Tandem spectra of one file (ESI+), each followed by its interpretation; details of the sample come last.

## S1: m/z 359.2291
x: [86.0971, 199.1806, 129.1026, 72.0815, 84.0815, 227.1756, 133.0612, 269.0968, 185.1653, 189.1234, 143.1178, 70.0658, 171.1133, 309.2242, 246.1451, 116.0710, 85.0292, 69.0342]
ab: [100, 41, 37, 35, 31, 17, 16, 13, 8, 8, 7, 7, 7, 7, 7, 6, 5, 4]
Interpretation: Ion C16H31N4O5+, likely [M+H]+ of C16H30N4O5; structure open. Observed at 0.7 min.
Peaks:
- 246.1451 = C10H20N3O4+
- 227.1756 = C12H23N2O2+
- 199.1806 = C11H23N2O+
- 189.1234 = C8H17N2O3+
- 185.1653 = C10H21N2O+
- 171.1133 = C8H15N2O2+
- 143.1178 = C7H15N2O+
- 133.0612 = C4H9N2O3+
- 129.1026 = C6H13N2O+
- 116.0710 = C5H10NO2+
- 86.0971 = C5H12N+
- 85.0292 = C4H5O2+
- 84.0815 = C5H10N+
- 72.0815 = C4H10N+
- 70.0658 = C4H8N+

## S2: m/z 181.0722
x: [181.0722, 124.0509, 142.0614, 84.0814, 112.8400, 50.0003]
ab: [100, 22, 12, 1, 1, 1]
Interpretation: Ion C7H9N4O2+, likely [M+H]+ of C7H8N4O2; structure open. Observed at 0.8 min.
Structure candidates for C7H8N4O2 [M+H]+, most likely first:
- Theophylline, Cn1c(=O)c2[nH]cnc2n(C)c1=O, p=38%
- Paraxanthine, Cn1c(O)nc2ncn(C)c2c1=O, p=20%
- 1,9-dimethyl-7H-purine-6,8-dione, Cn1cnc2c([nH]c(=O)n2C)c1=O, p=10%
- something else, p=32%
Peaks:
- 181.0722 = C7H9N4O2+ precursor
- 142.0614 = C5H8N3O2+ loss of C2HN
- 124.0509 = C5H6N3O+ loss of C2H3NO

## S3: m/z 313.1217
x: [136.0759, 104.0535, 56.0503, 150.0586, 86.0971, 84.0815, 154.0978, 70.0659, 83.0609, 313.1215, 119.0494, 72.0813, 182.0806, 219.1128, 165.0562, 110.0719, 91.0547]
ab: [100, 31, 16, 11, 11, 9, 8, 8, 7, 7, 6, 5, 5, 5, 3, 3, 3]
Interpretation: Ion C14H21N2O4S+, likely [M+H]+ of C14H20N2O4S; structure open. Observed at 0.7 min.
Structure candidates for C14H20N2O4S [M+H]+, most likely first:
- Tyr-Met, CSCCC(NC(=O)C(N)Cc1ccc(O)cc1)C(=O)O, p=9%
- Methionyl-tyrosine, CSCCC(N)C(=O)NC(Cc1ccc(O)cc1)C(=O)O, p=9%
- something else, p=82%
Peaks:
- 313.1215 = C14H21N2O4S+ precursor
- 219.1128 = C12H15N2O2+ loss of C2H6O2S
- 150.0586 = C5H12NO2S+
- 136.0759 = C8H10NO+
- 119.0494 = C8H7O+
- 104.0535 = C4H10NS+
- 86.0971 = C5H12N+
- 84.0815 = C5H10N+
- 83.0609 = C4H7N2+
- 72.0813 = C4H10N+
- 70.0659 = C4H8N+
- 56.0503 = C3H6N+

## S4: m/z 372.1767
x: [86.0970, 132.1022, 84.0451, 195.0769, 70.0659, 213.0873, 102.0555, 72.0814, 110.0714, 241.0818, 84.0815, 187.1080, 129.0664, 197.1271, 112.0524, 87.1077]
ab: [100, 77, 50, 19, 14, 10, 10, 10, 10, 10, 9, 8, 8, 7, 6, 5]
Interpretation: Ion formula C16H26N3O7+; adduct and structure open. Class: Carboxylic acids and derivatives. Observed at 1.0 min.
Structure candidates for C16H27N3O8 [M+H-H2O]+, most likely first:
- Glu-Glu-Leu, CC(C)CC(NC(=O)C(CCC(=O)O)NC(=O)C(N)CCC(=O)O)C(=O)O, p=10%
- Glu-Glu-Ile, CCC(C)C(NC(=O)C(CCC(=O)O)NC(=O)C(N)CCC(=O)O)C(=O)O, p=4%
- something else, p=86%
Peaks:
- 241.0818 = C10H13N2O5+
- 213.0873 = C9H13N2O4+
- 195.0769 = C9H11N2O3+
- 187.1080 = C8H15N2O3+
- 132.1022 = C6H14NO2+
- 129.0664 = C5H9N2O2+
- 110.0714 = C5H8N3+
- 102.0555 = C4H8NO2+
- 86.0970 = C5H12N+
- 84.0815 = C5H10N+
- 84.0451 = C4H6NO+
- 72.0814 = C4H10N+
- 70.0659 = C4H8N+

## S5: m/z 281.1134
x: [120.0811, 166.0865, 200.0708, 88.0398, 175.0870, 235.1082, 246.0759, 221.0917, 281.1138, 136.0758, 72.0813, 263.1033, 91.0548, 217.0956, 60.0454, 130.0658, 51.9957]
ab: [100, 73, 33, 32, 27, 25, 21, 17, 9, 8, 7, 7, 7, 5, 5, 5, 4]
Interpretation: Asp-Phe, C13H16N2O5, [M+H]+, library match (level 2). SMILES NC(CC(=O)O)C(O)=NC(Cc1ccccc1)C(=O)O No standard was run, so an isomer is possible. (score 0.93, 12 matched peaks). Observed at 0.8 min.
Peaks:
- 281.1138 = C13H17N2O5+ precursor
- 263.1033 = C13H15N2O4+ loss of H2O
- 246.0759 = C13H12NO4+ loss of H2O + NH3
- 235.1082 = C12H15N2O3+ loss of CH2O2
- 200.0708 = C12H10NO2+ loss of CH7NO3
- 175.0870 = C10H11N2O+
- 166.0865 = C9H12NO2+
- 130.0658 = C9H8N+
- 120.0811 = C8H10N+ phenylalanine immonium
- 91.0548 = C7H7+ benzyl/tropylium
- 88.0398 = C3H6NO2+

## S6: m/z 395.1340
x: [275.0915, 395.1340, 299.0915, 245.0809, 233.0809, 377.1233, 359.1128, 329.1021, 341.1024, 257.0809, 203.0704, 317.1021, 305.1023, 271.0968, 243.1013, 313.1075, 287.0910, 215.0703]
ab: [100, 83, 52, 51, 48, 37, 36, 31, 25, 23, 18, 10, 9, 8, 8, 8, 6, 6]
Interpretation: [M+H]+ of aloesin (C19H22O9); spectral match. CC(=O)Cc1cc(=O)c2c(C)cc(O)c(C3OC(CO)C(O)C(O)C3O)c2o1 Stereochemistry is not determined. Observed at 1.9 min.
Peaks:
- 395.1340 = C19H23O9+ precursor
- 377.1233 = C19H21O8+ loss of H2O
- 359.1128 = C19H19O7+ loss of 2 H2O
- 341.1024 = C19H17O6+ loss of 3 H2O
- 329.1021 = C18H17O6+ loss of CH6O3
- 317.1021 = C17H17O6+ loss of C2H6O3
- 313.1075 = C18H17O5+ loss of CH6O4
- 305.1023 = C16H17O6+ loss of C3H6O3
- 299.0915 = C17H15O5+ loss of C2H8O4
- 287.0910 = C16H15O5+
- 275.0915 = C15H15O5+
- 271.0968 = C16H15O4+
- 257.0809 = C15H13O4+
- 245.0809 = C14H13O4+
- 243.1013 = C15H15O3+
- 233.0809 = C13H13O4+
- 215.0703 = C13H11O3+
- 203.0704 = C12H11O3+

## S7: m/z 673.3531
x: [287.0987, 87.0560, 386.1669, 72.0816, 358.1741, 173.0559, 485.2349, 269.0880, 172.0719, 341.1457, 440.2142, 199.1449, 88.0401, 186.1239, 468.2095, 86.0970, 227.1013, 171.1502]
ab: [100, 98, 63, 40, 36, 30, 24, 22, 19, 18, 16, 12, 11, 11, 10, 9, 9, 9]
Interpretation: Ion C28H49N8O11+, likely [M+H]+ of C28H48N8O11; structure open. Observed at 2.2 min.
Peaks:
- 485.2349 = C20H33N6O8+
- 468.2095 = C20H30N5O8+
- 358.1741 = C14H24N5O6+
- 199.1449 = C10H19N2O2+
- 186.1239 = C8H16N3O2+
- 173.0559 = C6H9N2O4+
- 172.0719 = C6H10N3O3+
- 171.1502 = C9H19N2O+
- 88.0401 = C3H6NO2+
- 87.0560 = C3H7N2O+
- 86.0970 = C5H12N+
- 72.0816 = C4H10N+

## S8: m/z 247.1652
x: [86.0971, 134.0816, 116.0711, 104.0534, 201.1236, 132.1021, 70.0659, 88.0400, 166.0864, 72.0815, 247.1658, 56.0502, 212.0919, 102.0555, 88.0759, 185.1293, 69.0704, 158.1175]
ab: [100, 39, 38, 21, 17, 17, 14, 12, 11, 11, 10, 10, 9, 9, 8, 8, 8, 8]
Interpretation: Ion C11H23N2O4+, likely [M+H]+ of C11H22N2O4; structure open. Class: Carboxylic acids and derivatives. Observed at 0.8 min.
Peaks:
- 247.1658 = C11H23N2O4+ precursor
- 201.1236 = C9H17N2O3+ loss of C2H6O
- 185.1293 = C9H17N2O2+ loss of C2H6O2
- 166.0864 = C9H12NO2+ loss of C2H11NO2
- 158.1175 = C8H16NO2+ loss of C3H7NO2
- 134.0816 = C5H12NO3+
- 132.1021 = C6H14NO2+
- 116.0711 = C5H10NO2+
- 102.0555 = C4H8NO2+
- 88.0759 = C4H10NO+
- 88.0400 = C3H6NO2+
- 86.0971 = C5H12N+
- 72.0815 = C4H10N+
- 70.0659 = C4H8N+
- 69.0704 = C5H9+
- 56.0502 = C3H6N+

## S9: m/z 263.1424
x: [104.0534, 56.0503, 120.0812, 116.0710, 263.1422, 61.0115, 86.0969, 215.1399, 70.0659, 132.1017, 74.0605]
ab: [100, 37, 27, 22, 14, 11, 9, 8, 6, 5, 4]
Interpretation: Ion C11H23N2O3S+, likely [M+H]+ of C11H22N2O3S; structure open. Observed at 1.6 min.
Structure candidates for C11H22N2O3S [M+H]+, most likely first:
- methionylisoleucine, CCC(C)C(NC(=O)C(N)CCSC)C(=O)O, p=30%
- Met-Leu, CSCCC(N)C(=O)NC(CC(C)C)C(=O)O, p=17%
- something else, p=53%
Peaks:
- 263.1422 = C11H23N2O3S+ precursor
- 215.1399 = C10H19N2O3+ loss of CH4S
- 132.1017 = C6H14NO2+
- 120.0812 = C8H10N+
- 116.0710 = C5H10NO2+
- 104.0534 = C4H10NS+
- 86.0969 = C5H12N+
- 74.0605 = C3H8NO+
- 70.0659 = C4H8N+
- 61.0115 = C2H5S+
- 56.0503 = C3H6N+

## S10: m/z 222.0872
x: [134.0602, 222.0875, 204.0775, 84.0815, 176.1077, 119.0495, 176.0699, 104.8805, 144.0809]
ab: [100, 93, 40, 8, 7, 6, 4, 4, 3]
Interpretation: Ion formula C10H12N3O3+; adduct and structure open. Observed at 0.7 min.
Peaks:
- 222.0875 = C10H12N3O3+ precursor
- 204.0775 = C10H10N3O2+ loss of H2O
- 134.0602 = C8H8NO+ loss of C2H4N2O2
- 119.0495 = C8H7O+

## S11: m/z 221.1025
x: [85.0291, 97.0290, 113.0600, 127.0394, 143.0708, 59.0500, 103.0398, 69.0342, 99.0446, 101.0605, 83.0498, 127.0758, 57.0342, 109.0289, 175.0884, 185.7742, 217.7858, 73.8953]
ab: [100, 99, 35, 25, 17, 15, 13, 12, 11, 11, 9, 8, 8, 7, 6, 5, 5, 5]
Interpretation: Ion formula C9H17O6+; adduct and structure open. Observed at 2.1 min.
Structure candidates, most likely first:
- 6-(hydroxymethyl)-3-(2-hydroxypropoxy)oxane-2,4,5-triol, CC(O)COC1C(O)OC(CO)C(O)C1O as [M+H-H2O]+, p=11%
- 1,2-O-Isopropylidene-a-d-glucofuranose, CC1(C)OC2OC(C(O)CO)C(O)C2O1 as [M+H]+, p=6%
- 2,4,5,6-tetrahydroxy-3-(3-hydroxypropoxy)hexanal, O=CC(O)C(OCCCO)C(O)C(O)CO as [M+H-H2O]+, p=3%
- CC1COC2C(CO)OC(O)C(O)C2O1 as [M+H]+, p=3%
- something else, p=77%
Peaks:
- 143.0708 = C7H11O3+ loss of C2H6O3
- 127.0758 = C7H11O2+ loss of C2H6O4
- 127.0394 = C6H7O3+ loss of C3H10O3
- 113.0600 = C6H9O2+
- 109.0289 = C6H5O2+
- 103.0398 = C4H7O3+
- 101.0605 = C5H9O2+
- 99.0446 = C5H7O2+
- 97.0290 = C5H5O2+
- 85.0291 = C4H5O2+
- 83.0498 = C5H7O+
- 69.0342 = C4H5O+
- 59.0500 = C3H7O+
- 57.0342 = C3H5O+

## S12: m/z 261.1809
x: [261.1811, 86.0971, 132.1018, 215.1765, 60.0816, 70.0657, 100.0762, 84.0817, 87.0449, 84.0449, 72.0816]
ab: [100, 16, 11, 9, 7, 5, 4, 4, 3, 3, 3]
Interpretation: Ion formula C12H25N2O4+; adduct and structure open. Class: Carboxylic acids and derivatives. Observed at 0.9 min.
Peaks:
- 261.1811 = C12H25N2O4+ precursor
- 215.1765 = C11H23N2O2+ loss of CH2O2
- 132.1018 = C6H14NO2+
- 100.0762 = C5H10NO+
- 87.0449 = C4H7O2+
- 86.0971 = C5H12N+
- 84.0817 = C5H10N+
- 84.0449 = C4H6NO+
- 72.0816 = C4H10N+
- 70.0657 = C4H8N+
- 60.0816 = C3H10N+

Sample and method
Organism: Homo sapiens
Instrument: Q Exactive
Study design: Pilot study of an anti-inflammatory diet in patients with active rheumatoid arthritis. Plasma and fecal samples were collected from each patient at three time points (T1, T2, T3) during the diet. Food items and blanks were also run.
Extract: methanol-water (1:1)
Treatment: anti-inflammatory diet
Material: feces
Clinical group: rheumatoid arthritis
Time: visit T2
Method: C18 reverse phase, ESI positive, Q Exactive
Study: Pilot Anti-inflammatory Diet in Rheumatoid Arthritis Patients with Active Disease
